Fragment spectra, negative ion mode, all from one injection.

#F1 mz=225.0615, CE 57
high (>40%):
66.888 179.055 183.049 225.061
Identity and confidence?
The ion is C7H13O8-. Observed at 171 s.
Annotated peaks: 179.055 C6H11O6- loss of CH2O2; 183.049 C5H11O7- loss of C2H2O; 225.061 C7H13O8- precursor

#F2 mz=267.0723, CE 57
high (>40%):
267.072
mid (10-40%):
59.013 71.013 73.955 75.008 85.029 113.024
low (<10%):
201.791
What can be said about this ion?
Likely formula C9H16O9 ([M-H]-, ion C9H15O9-). Observed at 173 s.
Annotated peaks: 59.013 C2H3O2-; 71.013 C3H3O2- loss of C6H12O7; 75.008 C2H3O3- loss of C7H12O6; 85.029 C4H5O2- loss of C5H10O7; 113.024 C5H5O3- loss of C4H10O6; 267.072 C9H15O9- precursor
Chance of each structure for C9H16O9 [M-H]-: O=C(O)C1OC(OCC(O)CO)C(O)C(O)C1O (in silico) 6%; O=C(O)C1OC(C(O)C(O)CO)C(O)C(O)C1O 5%; O=C(O)C1OC(OC(CO)CO)C(O)C(O)C1O (in silico) 4%; not listed 85%

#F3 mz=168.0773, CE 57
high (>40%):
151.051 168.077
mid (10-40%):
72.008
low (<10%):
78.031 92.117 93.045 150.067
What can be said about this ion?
The ion is C7H10N3O2-. Observed at 176 s.
Annotated peaks: 72.008 C2H2NO2- loss of C5H8N2; 93.045 C5H5N2- loss of C2H5NO2; 150.067 C7H8N3O- loss of H2O; 151.051 C7H7N2O2- loss of NH3; 168.077 C7H10N3O2- precursor

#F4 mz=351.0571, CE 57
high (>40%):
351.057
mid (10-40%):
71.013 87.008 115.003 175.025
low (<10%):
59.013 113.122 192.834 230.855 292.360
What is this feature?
The ion is C12H15O12-. Class: Dihydrofurans. Observed at 177 s.
Annotated peaks: 59.013 C2H3O2-; 71.013 C3H3O2-; 87.008 C3H3O3-; 115.003 C4H3O4-; 175.025 C6H7O6- loss of C6H8O6; 351.057 C12H15O12- precursor

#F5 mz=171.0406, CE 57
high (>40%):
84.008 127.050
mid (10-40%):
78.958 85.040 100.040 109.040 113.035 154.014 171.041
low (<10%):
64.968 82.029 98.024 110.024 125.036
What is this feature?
The ion is C6H7N2O4-. Class: Carboxylic acids and derivatives. Observed at 178 s.
Annotated peaks: 82.029 C4H4NO- loss of C2H3NO3; 84.008 C3H2NO2- loss of C3H5NO2; 85.040 C3H5N2O- loss of C3H2O3; 98.024 C4H4NO2- loss of C2H3NO2; 100.040 C4H6NO2- loss of C2HNO2; 109.040 C5H5N2O- loss of CH2O3; 110.024 C5H4NO2- loss of CH3NO2; 113.035 C4H5N2O2- loss of C2H2O2; 125.036 C5H5N2O2- loss of CH2O2; 127.050 C5H7N2O2- loss of CO2; 154.014 C6H4NO4- loss of NH3; 171.041 C6H7N2O4- precursor

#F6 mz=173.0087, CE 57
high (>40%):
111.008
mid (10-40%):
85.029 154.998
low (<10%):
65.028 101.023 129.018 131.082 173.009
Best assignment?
The ion is C6H5O6-. Observed at 179 s.
Annotated peaks: 85.029 C4H5O2- loss of C2O4; 101.023 C4H5O3- loss of C2O3; 111.008 C5H3O3- loss of CH2O3; 129.018 C5H5O4- loss of CO2; 173.009 C6H5O6- precursor

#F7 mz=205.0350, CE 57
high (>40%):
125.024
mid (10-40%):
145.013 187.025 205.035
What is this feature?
The ion is C7H9O7-. Observed at 180 s.
Annotated peaks: 125.024 C6H5O3- loss of CH4O4; 145.013 C5H5O5- loss of C2H4O2; 187.025 C7H7O6- loss of H2O; 205.035 C7H9O7- precursor

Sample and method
Mass spectrometer: Thermo Q Exactive HF hybrid Orbitrap
Run type: medium control
Medium: Brain Heart Infusion
Material: bacterial growth medium
Sample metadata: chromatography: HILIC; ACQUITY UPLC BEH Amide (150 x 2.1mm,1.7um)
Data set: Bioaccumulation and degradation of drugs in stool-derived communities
